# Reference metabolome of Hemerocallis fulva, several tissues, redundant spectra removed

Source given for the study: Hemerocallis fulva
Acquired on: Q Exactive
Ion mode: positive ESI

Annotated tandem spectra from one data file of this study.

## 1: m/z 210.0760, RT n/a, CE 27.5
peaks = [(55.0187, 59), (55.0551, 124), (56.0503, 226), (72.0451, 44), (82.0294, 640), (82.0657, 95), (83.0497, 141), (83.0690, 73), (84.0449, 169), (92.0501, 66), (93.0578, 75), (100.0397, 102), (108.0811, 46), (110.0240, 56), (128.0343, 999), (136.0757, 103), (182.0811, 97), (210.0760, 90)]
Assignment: Composition C10H12NO4+; not identified further.
Fragment ions: 55.0187: C3H3O+ | 55.0551: C4H7+ | 56.0503: C3H6N+ | 72.0451: C3H6NO+ | 82.0294: C4H4NO+ | 82.0657: C5H8N+ | 83.0497: C5H7O+ | 84.0449: C4H6NO+ | 92.0501: C6H6N+ | 100.0397: C4H6NO2+ | 108.0811: C7H10N+ | 110.0240: C5H4NO2+ | 128.0343: C5H6NO3+ (C5H6O lost) | 136.0757: C8H10NO+ (C2H2O3 lost) | 182.0811: C9H12NO3+ (CO lost) | 210.0760: C10H12NO4+ (precursor)

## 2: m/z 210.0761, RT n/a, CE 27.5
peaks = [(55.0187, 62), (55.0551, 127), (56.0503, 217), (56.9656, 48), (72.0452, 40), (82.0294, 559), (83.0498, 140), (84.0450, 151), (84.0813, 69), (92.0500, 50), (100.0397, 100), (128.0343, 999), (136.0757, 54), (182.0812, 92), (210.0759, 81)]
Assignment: Composition C10H12NO4+; not identified further.
Fragment ions: 55.0187: C3H3O+ | 55.0551: C4H7+ | 56.0503: C3H6N+ | 72.0452: C3H6NO+ | 82.0294: C4H4NO+ | 83.0498: C5H7O+ | 84.0450: C4H6NO+ | 92.0500: C6H6N+ | 100.0397: C4H6NO2+ | 128.0343: C5H6NO3+ (C5H6O lost) | 136.0757: C8H10NO+ (C2H2O3 lost) | 182.0812: C9H12NO3+ (CO lost) | 210.0759: C10H12NO4+ (precursor)

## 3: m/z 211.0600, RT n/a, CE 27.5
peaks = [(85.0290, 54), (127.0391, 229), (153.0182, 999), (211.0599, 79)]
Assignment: Composition C10H11O5+; not identified further.
Fragment ions: 85.0290: C4H5O2+ | 127.0391: C6H7O3+ (C4H4O2 lost) | 153.0182: C7H5O4+ (C3H6O lost) | 211.0599: C10H11O5+ (precursor)

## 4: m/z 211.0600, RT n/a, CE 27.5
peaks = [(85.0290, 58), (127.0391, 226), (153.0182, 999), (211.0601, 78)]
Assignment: Composition C10H11O5+; not identified further.
Fragment ions: 85.0290: C4H5O2+ | 127.0391: C6H7O3+ (C4H4O2 lost) | 153.0182: C7H5O4+ (C3H6O lost) | 211.0601: C10H11O5+ (precursor)

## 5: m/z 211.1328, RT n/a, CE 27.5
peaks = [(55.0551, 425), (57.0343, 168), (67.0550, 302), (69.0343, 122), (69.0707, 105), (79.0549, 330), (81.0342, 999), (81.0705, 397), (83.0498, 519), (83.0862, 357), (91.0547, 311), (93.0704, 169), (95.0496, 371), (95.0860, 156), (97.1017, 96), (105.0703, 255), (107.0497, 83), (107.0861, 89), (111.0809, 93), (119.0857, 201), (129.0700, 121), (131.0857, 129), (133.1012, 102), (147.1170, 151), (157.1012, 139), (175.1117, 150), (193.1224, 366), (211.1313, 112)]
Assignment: Composition C12H19O3+; not identified further.
Fragment ions: 55.0551: C4H7+ | 57.0343: C3H5O+ | 67.0550: C5H7+ | 69.0343: C4H5O+ | 69.0707: C5H9+ | 79.0549: C6H7+ | 81.0342: C5H5O+ | 81.0705: C6H9+ | 83.0498: C5H7O+ | 83.0862: C6H11+ | 91.0547: C7H7+ | 93.0704: C7H9+ | 95.0496: C6H7O+ | 95.0860: C7H11+ | 97.1017: C7H13+ | 105.0703: C8H9+ | 107.0497: C7H7O+ | 107.0861: C8H11+ | 111.0809: C7H11O+ | 119.0857: C9H11+ (C3H8O3 lost) | 129.0700: C10H9+ (C2H10O3 lost) | 131.0857: C10H11+ (C2H8O3 lost) | 133.1012: C10H13+ (C2H6O3 lost) | 147.1170: C11H15+ (CH2O2 + H2O lost) | 157.1012: C12H13+ (3 H2O lost) | 175.1117: C12H15O+ (2 H2O lost) | 193.1224: C12H17O2+ (H2O lost) | 211.1313: C12H19O3+ (precursor)
Chance of each structure for C12H18O3 [M+H]+: 2-furan-octanoic acid, O=C(O)CCCCCCCc1ccco1: 0.47 | none of these: 0.53

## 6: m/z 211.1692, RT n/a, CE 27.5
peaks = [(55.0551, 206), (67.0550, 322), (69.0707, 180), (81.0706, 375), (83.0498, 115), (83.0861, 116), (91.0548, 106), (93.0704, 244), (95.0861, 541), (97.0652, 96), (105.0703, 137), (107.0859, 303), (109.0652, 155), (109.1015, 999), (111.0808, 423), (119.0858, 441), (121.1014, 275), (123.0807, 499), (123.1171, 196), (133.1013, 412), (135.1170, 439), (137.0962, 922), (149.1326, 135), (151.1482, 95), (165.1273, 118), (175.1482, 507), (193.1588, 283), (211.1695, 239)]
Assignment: Composition C13H23O2+; not identified further.
Fragment ions: 55.0551: C4H7+ | 67.0550: C5H7+ | 69.0707: C5H9+ | 81.0706: C6H9+ | 83.0498: C5H7O+ | 83.0861: C6H11+ | 91.0548: C7H7+ | 93.0704: C7H9+ | 95.0861: C7H11+ | 97.0652: C6H9O+ | 105.0703: C8H9+ | 107.0859: C8H11+ | 109.0652: C7H9O+ | 109.1015: C8H13+ | 111.0808: C7H11O+ | 121.1014: C9H13+ (C4H10O2 lost) | 123.0807: C8H11O+ (C5H12O lost) | 123.1171: C9H15+ (C4H8O2 lost) | 133.1013: C10H13+ (C3H10O2 lost) | 135.1170: C10H15+ (C3H8O2 lost) | 137.0962: C9H13O+ (C4H10O lost) | 149.1326: C11H17+ (C2H6O2 lost) | 151.1482: C11H19+ (C2H4O2 lost) | 165.1273: C11H17O+ (C2H6O lost) | 175.1482: C13H19+ (2 H2O lost) | 193.1588: C13H21O+ (H2O lost) | 211.1695: C13H23O2+ (precursor)

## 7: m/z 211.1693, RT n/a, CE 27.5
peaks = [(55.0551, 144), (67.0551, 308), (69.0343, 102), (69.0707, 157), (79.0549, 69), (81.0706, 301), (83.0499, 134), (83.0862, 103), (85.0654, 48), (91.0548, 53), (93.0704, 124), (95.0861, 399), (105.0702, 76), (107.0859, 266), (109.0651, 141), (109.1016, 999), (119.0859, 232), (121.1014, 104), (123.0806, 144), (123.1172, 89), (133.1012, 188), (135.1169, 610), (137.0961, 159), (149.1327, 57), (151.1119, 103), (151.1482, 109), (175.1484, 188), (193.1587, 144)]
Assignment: Composition C13H23O2+; not identified further.
Fragment ions: 55.0551: C4H7+ | 67.0551: C5H7+ | 69.0343: C4H5O+ | 69.0707: C5H9+ | 79.0549: C6H7+ | 81.0706: C6H9+ | 83.0499: C5H7O+ | 83.0862: C6H11+ | 85.0654: C5H9O+ | 91.0548: C7H7+ | 93.0704: C7H9+ | 95.0861: C7H11+ | 105.0702: C8H9+ | 107.0859: C8H11+ | 109.0651: C7H9O+ | 109.1016: C8H13+ | 121.1014: C9H13+ (C4H10O2 lost) | 123.0806: C8H11O+ (C5H12O lost) | 123.1172: C9H15+ (C4H8O2 lost) | 133.1012: C10H13+ (C3H10O2 lost) | 135.1169: C10H15+ (C3H8O2 lost) | 137.0961: C9H13O+ (C4H10O lost) | 149.1327: C11H17+ (C2H6O2 lost) | 151.1119: C10H15O+ (C3H8O lost) | 151.1482: C11H19+ (C2H4O2 lost) | 175.1484: C13H19+ (2 H2O lost) | 193.1587: C13H21O+ (H2O lost)

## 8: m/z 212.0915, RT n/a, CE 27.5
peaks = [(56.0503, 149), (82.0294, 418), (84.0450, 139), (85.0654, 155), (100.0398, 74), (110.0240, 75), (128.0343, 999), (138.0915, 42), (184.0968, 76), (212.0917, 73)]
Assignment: Composition C10H14NO4+; not identified further.
Fragment ions: 56.0503: C3H6N+ | 82.0294: C4H4NO+ | 84.0450: C4H6NO+ | 85.0654: C5H9O+ | 100.0398: C4H6NO2+ | 110.0240: C5H4NO2+ | 128.0343: C5H6NO3+ (C5H8O lost) | 138.0915: C8H12NO+ (C2H2O3 lost) | 184.0968: C9H14NO3+ (CO lost) | 212.0917: C10H14NO4+ (precursor)

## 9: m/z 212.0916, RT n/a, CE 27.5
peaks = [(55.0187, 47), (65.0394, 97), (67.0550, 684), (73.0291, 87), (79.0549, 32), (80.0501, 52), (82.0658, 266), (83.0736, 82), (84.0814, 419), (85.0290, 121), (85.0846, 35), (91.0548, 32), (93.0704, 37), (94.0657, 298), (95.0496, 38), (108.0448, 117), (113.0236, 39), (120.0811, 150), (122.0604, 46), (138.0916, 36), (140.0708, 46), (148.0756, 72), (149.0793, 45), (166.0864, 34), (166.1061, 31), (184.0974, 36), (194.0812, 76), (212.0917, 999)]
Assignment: Composition C10H14NO4+; not identified further.
Fragment ions: 55.0187: C3H3O+ | 65.0394: C5H5+ | 67.0550: C5H7+ | 73.0291: C3H5O2+ | 79.0549: C6H7+ | 80.0501: C5H6N+ | 82.0658: C5H8N+ | 84.0814: C5H10N+ | 85.0290: C4H5O2+ | 91.0548: C7H7+ | 93.0704: C7H9+ | 94.0657: C6H8N+ | 95.0496: C6H7O+ | 108.0448: C6H6NO+ | 113.0236: C5H5O3+ (C5H9NO lost) | 120.0811: C8H10N+ (C2H4O4 lost) | 122.0604: C7H8NO+ (C3H6O3 lost) | 138.0916: C8H12NO+ (C2H2O3 lost) | 140.0708: C7H10NO2+ (C3H4O2 lost) | 148.0756: C9H10NO+ (CH2O2 + H2O lost) | 166.0864: C9H12NO2+ (CH2O2 lost) | 184.0974: C9H14NO3+ (CO lost) | 194.0812: C10H12NO3+ (H2O lost) | 212.0917: C10H14NO4+ (precursor)

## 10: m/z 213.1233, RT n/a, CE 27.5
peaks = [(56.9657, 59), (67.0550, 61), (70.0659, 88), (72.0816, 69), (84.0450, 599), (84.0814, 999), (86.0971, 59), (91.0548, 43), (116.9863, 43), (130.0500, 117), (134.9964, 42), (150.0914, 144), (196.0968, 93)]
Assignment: Likely formula C10H16N2O3 ([M+H]+, ion C10H17N2O3+).
Fragment ions: 67.0550: C5H7+ | 70.0659: C4H8N+ | 72.0816: C4H10N+ | 84.0450: C4H6NO+ | 84.0814: C5H10N+ | 86.0971: C5H12N+ | 91.0548: C7H7+ | 130.0500: C5H8NO3+ (C5H9N lost) | 150.0914: C9H12NO+ (CH5NO2 lost) | 196.0968: C10H14NO3+ (NH3 lost)

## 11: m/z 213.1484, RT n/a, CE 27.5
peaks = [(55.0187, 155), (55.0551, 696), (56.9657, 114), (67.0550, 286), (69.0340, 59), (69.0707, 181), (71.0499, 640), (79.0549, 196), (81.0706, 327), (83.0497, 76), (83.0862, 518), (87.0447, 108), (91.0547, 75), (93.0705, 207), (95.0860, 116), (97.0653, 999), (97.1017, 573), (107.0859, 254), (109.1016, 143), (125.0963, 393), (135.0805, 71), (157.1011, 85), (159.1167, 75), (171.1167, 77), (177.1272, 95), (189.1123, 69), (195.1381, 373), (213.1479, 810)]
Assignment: Composition C12H21O3+; not identified further.
Fragment ions: 55.0187: C3H3O+ | 55.0551: C4H7+ | 67.0550: C5H7+ | 69.0340: C4H5O+ | 69.0707: C5H9+ | 71.0499: C4H7O+ | 79.0549: C6H7+ | 81.0706: C6H9+ | 83.0497: C5H7O+ | 83.0862: C6H11+ | 87.0447: C4H7O2+ | 91.0547: C7H7+ | 93.0705: C7H9+ | 95.0860: C7H11+ | 97.0653: C6H9O+ | 97.1017: C7H13+ | 107.0859: C8H11+ | 109.1016: C8H13+ | 125.0963: C8H13O+ (C4H8O2 lost) | 135.0805: C9H11O+ (C3H10O2 lost) | 159.1167: C12H15+ (3 H2O lost) | 177.1272: C12H17O+ (2 H2O lost) | 195.1381: C12H19O2+ (H2O lost) | 213.1479: C12H21O3+ (precursor)

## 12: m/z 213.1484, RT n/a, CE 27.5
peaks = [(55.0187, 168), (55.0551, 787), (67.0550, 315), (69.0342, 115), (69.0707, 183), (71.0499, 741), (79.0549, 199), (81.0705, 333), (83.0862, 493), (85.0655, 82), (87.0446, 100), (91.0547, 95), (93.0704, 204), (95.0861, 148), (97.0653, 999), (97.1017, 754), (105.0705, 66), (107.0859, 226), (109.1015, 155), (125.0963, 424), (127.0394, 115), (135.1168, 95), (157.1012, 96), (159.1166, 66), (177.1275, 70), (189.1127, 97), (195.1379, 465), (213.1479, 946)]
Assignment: Composition C12H21O3+; not identified further.
Fragment ions: 55.0187: C3H3O+ | 55.0551: C4H7+ | 67.0550: C5H7+ | 69.0342: C4H5O+ | 69.0707: C5H9+ | 71.0499: C4H7O+ | 79.0549: C6H7+ | 81.0705: C6H9+ | 83.0862: C6H11+ | 85.0655: C5H9O+ | 87.0446: C4H7O2+ | 91.0547: C7H7+ | 93.0704: C7H9+ | 95.0861: C7H11+ | 97.0653: C6H9O+ | 97.1017: C7H13+ | 105.0705: C8H9+ | 107.0859: C8H11+ | 109.1015: C8H13+ | 125.0963: C8H13O+ (C4H8O2 lost) | 127.0394: C6H7O3+ (C6H14 lost) | 135.1168: C10H15+ (C2H6O3 lost) | 159.1166: C12H15+ (3 H2O lost) | 177.1275: C12H17O+ (2 H2O lost) | 195.1379: C12H19O2+ (H2O lost) | 213.1479: C12H21O3+ (precursor)

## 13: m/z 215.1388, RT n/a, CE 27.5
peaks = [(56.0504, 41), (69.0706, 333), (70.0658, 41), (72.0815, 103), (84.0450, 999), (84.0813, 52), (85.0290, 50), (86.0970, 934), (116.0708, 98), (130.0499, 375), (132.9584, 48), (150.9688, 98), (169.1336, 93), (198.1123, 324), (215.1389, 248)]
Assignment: Likely formula C10H18N2O3 ([M+H]+, ion C10H19N2O3+).
Fragment ions: 56.0504: C3H6N+ | 69.0706: C5H9+ | 70.0658: C4H8N+ | 72.0815: C4H10N+ | 84.0450: C4H6NO+ | 84.0813: C5H10N+ | 85.0290: C4H5O2+ | 86.0970: C5H12N+ | 116.0708: C5H10NO2+ (C5H9NO lost) | 130.0499: C5H8NO3+ (C5H11N lost) | 169.1336: C9H17N2O+ (CH2O2 lost) | 198.1123: C10H16NO3+ (NH3 lost) | 215.1389: C10H19N2O3+ (precursor)
Chance of each structure for C10H18N2O3 [M+H]+: 5-amino-5-oxo-2-(pent-1-enylamino)pentanoic acid, CCCC=CNC(CCC(N)=O)C(=O)O: 0.04 | CC(C)=CCNC(CCC(N)=O)C(=O)O (in silico): 0.04 | 2-amino-5-(cyclopentylamino)-5-oxopentanoic acid, NC(CCC(=O)NC1CCCC1)C(=O)O: 0.03 | none of these: 0.89

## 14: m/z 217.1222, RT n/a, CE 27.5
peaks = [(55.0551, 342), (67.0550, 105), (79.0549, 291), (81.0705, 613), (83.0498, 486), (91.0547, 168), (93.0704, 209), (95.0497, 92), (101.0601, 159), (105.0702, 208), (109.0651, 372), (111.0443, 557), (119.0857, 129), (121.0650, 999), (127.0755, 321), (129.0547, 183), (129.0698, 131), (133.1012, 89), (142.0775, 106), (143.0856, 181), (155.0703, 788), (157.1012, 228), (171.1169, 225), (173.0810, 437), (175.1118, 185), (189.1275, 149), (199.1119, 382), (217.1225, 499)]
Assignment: Composition C14H17O2+; not identified further.
Fragment ions: 55.0551: C4H7+ | 67.0550: C5H7+ | 79.0549: C6H7+ | 81.0705: C6H9+ | 83.0498: C5H7O+ | 91.0547: C7H7+ | 93.0704: C7H9+ | 95.0497: C6H7O+ | 101.0601: C5H9O2+ | 105.0702: C8H9+ | 109.0651: C7H9O+ | 111.0443: C6H7O2+ | 119.0857: C9H11+ (C5H6O2 lost) | 121.0650: C8H9O+ (C6H8O lost) | 127.0755: C7H11O2+ (C7H6 lost) | 129.0698: C10H9+ (C4H8O2 lost) | 133.1012: C10H13+ (C4H4O2 lost) | 142.0775: C11H10+• | 143.0856: C11H11+ (C3H6O2 lost) | 157.1012: C12H13+ (C2H4O2 lost) | 171.1169: C13H15+ (CH2O2 lost) | 175.1118: C12H15O+ (C2H2O lost) | 189.1275: C13H17O+ (CO lost) | 199.1119: C14H15O+ (H2O lost) | 217.1225: C14H17O2+ (precursor)

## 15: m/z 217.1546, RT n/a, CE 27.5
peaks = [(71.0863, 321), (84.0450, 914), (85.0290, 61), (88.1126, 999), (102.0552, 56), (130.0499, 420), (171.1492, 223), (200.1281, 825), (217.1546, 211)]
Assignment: Likely formula C10H20N2O3 ([M+H]+, ion C10H21N2O3+).
Fragment ions: 71.0863: C5H11+ | 84.0450: C4H6NO+ | 85.0290: C4H5O2+ | 88.1126: C5H14N+ | 102.0552: C4H8NO2+ | 130.0499: C5H8NO3+ (C5H13N lost) | 171.1492: C9H19N2O+ (CH2O2 lost) | 200.1281: C10H18NO3+ (NH3 lost) | 217.1546: C10H21N2O3+ (precursor)
Chance of each structure for C10H20N2O3 [M+H]+: 2-amino-5-oxo-5-(pentylamino)pentanoic acid, CCCCCNC(=O)CCC(N)C(=O)O: 0.17 | CC(C)CCNC(=O)CCC(N)C(=O)O (in silico): 0.08 | 2-amino-5-(2-methylbutylamino)-5-oxopentanoic acid, CCC(C)CNC(=O)CCC(N)C(=O)O (in silico): 0.05 | none of these: 0.70

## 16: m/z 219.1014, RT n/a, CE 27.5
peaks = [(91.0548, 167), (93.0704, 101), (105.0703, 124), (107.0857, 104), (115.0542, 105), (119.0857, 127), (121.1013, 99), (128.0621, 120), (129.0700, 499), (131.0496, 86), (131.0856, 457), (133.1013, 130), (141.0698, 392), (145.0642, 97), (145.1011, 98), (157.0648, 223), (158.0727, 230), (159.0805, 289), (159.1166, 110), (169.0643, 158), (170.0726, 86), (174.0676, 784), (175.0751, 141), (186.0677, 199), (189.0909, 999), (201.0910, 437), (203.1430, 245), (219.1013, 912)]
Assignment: Composition C13H15O3+; not identified further.
Fragment ions: 91.0548: C7H7+ | 93.0704: C7H9+ | 105.0703: C8H9+ | 107.0857: C8H11+ | 115.0542: C9H7+ | 119.0857: C9H11+ | 121.1013: C9H13+ (C4H2O3 lost) | 128.0621: C10H8+• | 129.0700: C10H9+ (C3H6O3 lost) | 131.0496: C9H7O+ (C4H8O2 lost) | 131.0856: C10H11+ (C3H4O3 lost) | 133.1013: C10H13+ (C3H2O3 lost) | 141.0698: C11H9+ (C2H6O3 lost) | 145.0642: C10H9O+ (C3H6O2 lost) | 145.1011: C11H13+ (C2H2O3 lost) | 157.0648: C11H9O+ (C2H6O2 lost) | 158.0727: C11H10O+• | 159.0805: C11H11O+ (C2H4O2 lost) | 169.0643: C12H9O+ (CH6O2 lost) | 174.0676: C11H10O2+• | 175.0751: C11H11O2+ (C2H4O lost) | 186.0677: C12H10O2+• | 189.0909: C12H13O2+ (CH2O lost) | 201.0910: C13H13O2+ (H2O lost) | 219.1013: C13H15O3+ (precursor)

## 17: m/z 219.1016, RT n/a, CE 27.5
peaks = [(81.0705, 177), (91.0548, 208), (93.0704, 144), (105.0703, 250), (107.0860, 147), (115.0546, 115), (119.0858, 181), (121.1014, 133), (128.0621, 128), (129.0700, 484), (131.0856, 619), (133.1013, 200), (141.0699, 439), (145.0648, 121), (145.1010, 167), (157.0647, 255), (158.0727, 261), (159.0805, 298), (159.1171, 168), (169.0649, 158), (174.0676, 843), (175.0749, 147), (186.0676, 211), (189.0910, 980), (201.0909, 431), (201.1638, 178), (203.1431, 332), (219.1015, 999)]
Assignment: Composition C13H15O3+; not identified further.
Fragment ions: 81.0705: C6H9+ | 91.0548: C7H7+ | 93.0704: C7H9+ | 105.0703: C8H9+ | 107.0860: C8H11+ | 115.0546: C9H7+ | 119.0858: C9H11+ | 121.1014: C9H13+ (C4H2O3 lost) | 128.0621: C10H8+• | 129.0700: C10H9+ (C3H6O3 lost) | 131.0856: C10H11+ (C3H4O3 lost) | 133.1013: C10H13+ (C3H2O3 lost) | 141.0699: C11H9+ (C2H6O3 lost) | 145.0648: C10H9O+ (C3H6O2 lost) | 145.1010: C11H13+ (C2H2O3 lost) | 157.0647: C11H9O+ (C2H6O2 lost) | 158.0727: C11H10O+• | 159.0805: C11H11O+ (C2H4O2 lost) | 169.0649: C12H9O+ (CH6O2 lost) | 174.0676: C11H10O2+• | 175.0749: C11H11O2+ (C2H4O lost) | 186.0676: C12H10O2+• | 189.0910: C12H13O2+ (CH2O lost) | 201.0909: C13H13O2+ (H2O lost) | 219.1015: C13H15O3+ (precursor)

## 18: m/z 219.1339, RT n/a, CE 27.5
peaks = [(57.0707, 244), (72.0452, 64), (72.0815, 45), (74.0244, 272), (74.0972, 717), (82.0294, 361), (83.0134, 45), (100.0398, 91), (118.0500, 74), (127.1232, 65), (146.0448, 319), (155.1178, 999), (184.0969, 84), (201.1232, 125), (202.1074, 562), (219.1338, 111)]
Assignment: Likely formula C9H18N2O4 ([M+H]+, ion C9H19N2O4+).
Fragment ions: 57.0707: C4H9+ | 72.0452: C3H6NO+ | 72.0815: C4H10N+ | 74.0244: C2H4NO2+ | 74.0972: C4H12N+ | 82.0294: C4H4NO+ | 83.0134: C4H3O2+ | 100.0398: C4H6NO2+ | 118.0500: C4H8NO3+ | 127.1232: C7H15N2+ (C2H4O4 lost) | 146.0448: C5H8NO4+ (C4H11N lost) | 155.1178: C8H15N2O+ (CH2O2 + H2O lost) | 184.0969: C9H14NO3+ (H2O + NH3 lost) | 201.1232: C9H17N2O3+ (H2O lost) | 202.1074: C9H16NO4+ (NH3 lost) | 219.1338: C9H19N2O4+ (precursor)

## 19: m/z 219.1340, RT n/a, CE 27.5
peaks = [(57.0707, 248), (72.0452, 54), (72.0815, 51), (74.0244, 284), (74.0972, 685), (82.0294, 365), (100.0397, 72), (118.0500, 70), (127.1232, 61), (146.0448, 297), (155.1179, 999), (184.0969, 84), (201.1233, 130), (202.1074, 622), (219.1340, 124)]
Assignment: Likely formula C9H18N2O4 ([M+H]+, ion C9H19N2O4+). Likely class: Carboxylic acids and derivatives.
Fragment ions: 57.0707: C4H9+ | 72.0452: C3H6NO+ | 72.0815: C4H10N+ | 74.0244: C2H4NO2+ | 74.0972: C4H12N+ | 82.0294: C4H4NO+ | 100.0397: C4H6NO2+ | 118.0500: C4H8NO3+ | 127.1232: C7H15N2+ (C2H4O4 lost) | 146.0448: C5H8NO4+ (C4H11N lost) | 155.1179: C8H15N2O+ (CH2O2 + H2O lost) | 184.0969: C9H14NO3+ (H2O + NH3 lost) | 201.1233: C9H17N2O3+ (H2O lost) | 202.1074: C9H16NO4+ (NH3 lost) | 219.1340: C9H19N2O4+ (precursor)

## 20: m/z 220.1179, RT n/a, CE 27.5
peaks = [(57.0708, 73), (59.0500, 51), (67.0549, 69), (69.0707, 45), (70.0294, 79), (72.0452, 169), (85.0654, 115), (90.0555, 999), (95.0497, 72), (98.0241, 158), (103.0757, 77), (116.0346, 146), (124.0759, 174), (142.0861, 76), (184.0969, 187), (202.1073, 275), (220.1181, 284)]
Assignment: pantothenic acid, C9H17NO5, [M+H]+, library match (level 2). SMILES CC(C)(CO)C(O)C(=O)NCCC(=O)O.
Fragment ions: 57.0708: C4H9+ | 59.0500: C3H7O+ | 67.0549: C5H7+ | 69.0707: C5H9+ | 70.0294: C3H4NO+ | 72.0452: C3H6NO+ | 85.0654: C5H9O+ | 90.0555: C3H8NO2+ | 95.0497: C6H7O+ | 98.0241: C4H4NO2+ | 103.0757: C5H11O2+ (piece *C(O)C(C)(C)CO) | 116.0346: C4H6NO3+ (piece *C(=O)NCCC(=O)O) | 124.0759: C7H10NO+ (C2H8O4 lost) | 142.0861: C7H12NO2+ (C2H6O3 lost) | 184.0969: C9H14NO3+ (2 H2O lost) | 202.1073: C9H16NO4+ (H2O lost) | 220.1181: C9H18NO5+ (precursor)

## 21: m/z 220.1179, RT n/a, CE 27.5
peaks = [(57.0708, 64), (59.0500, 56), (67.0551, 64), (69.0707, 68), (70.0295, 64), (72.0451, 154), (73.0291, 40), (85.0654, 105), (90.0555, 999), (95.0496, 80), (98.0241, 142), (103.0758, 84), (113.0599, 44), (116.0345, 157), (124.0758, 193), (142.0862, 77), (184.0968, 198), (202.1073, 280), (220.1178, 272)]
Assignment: pantothenic acid, C9H17NO5, [M+H]+, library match (level 2). SMILES CC(C)(CO)C(O)C(=O)NCCC(=O)O.
Fragment ions: 57.0708: C4H9+ | 59.0500: C3H7O+ | 67.0551: C5H7+ | 69.0707: C5H9+ | 70.0295: C3H4NO+ | 72.0451: C3H6NO+ | 73.0291: C3H5O2+ | 85.0654: C5H9O+ | 90.0555: C3H8NO2+ | 95.0496: C6H7O+ | 98.0241: C4H4NO2+ | 103.0758: C5H11O2+ (piece *C(O)C(C)(C)CO) | 113.0599: C6H9O2+ | 116.0345: C4H6NO3+ (piece *C(=O)NCCC(=O)O) | 124.0758: C7H10NO+ (C2H8O4 lost) | 142.0862: C7H12NO2+ (C2H6O3 lost) | 184.0968: C9H14NO3+ (2 H2O lost) | 202.1073: C9H16NO4+ (H2O lost) | 220.1178: C9H18NO5+ (precursor)

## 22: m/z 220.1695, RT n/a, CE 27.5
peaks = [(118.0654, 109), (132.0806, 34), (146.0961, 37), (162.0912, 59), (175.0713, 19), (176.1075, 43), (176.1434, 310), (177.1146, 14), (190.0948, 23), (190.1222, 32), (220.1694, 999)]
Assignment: Likely formula C14H21NO ([M+H]+, ion C14H22NO+).
Fragment ions: 118.0654: C8H8N+ | 132.0806: C9H10N+ (C5H12O lost) | 146.0961: C10H12N+ (C4H10O lost) | 162.0912: C10H12NO+ (C4H10 lost) | 176.1075: C11H14NO+ (C3H8 lost) | 176.1434: C12H18N+ (C2H4O lost) | 190.1222: C12H16NO+ (C2H6 lost) | 220.1694: C14H22NO+ (precursor)
Chance of each structure for C14H21NO [M+H]+: 4-(4-butylphenyl)morpholine, CCCCc1ccc(N2CCOCC2)cc1: 0.14 | 4-[4-(2-methylpropyl)phenyl]morpholine, CC(C)Cc1ccc(N2CCOCC2)cc1: 0.05 | 4-[3-(2-methylpropyl)phenyl]morpholine, CC(C)Cc1cccc(N2CCOCC2)c1: 0.04 | none of these: 0.77
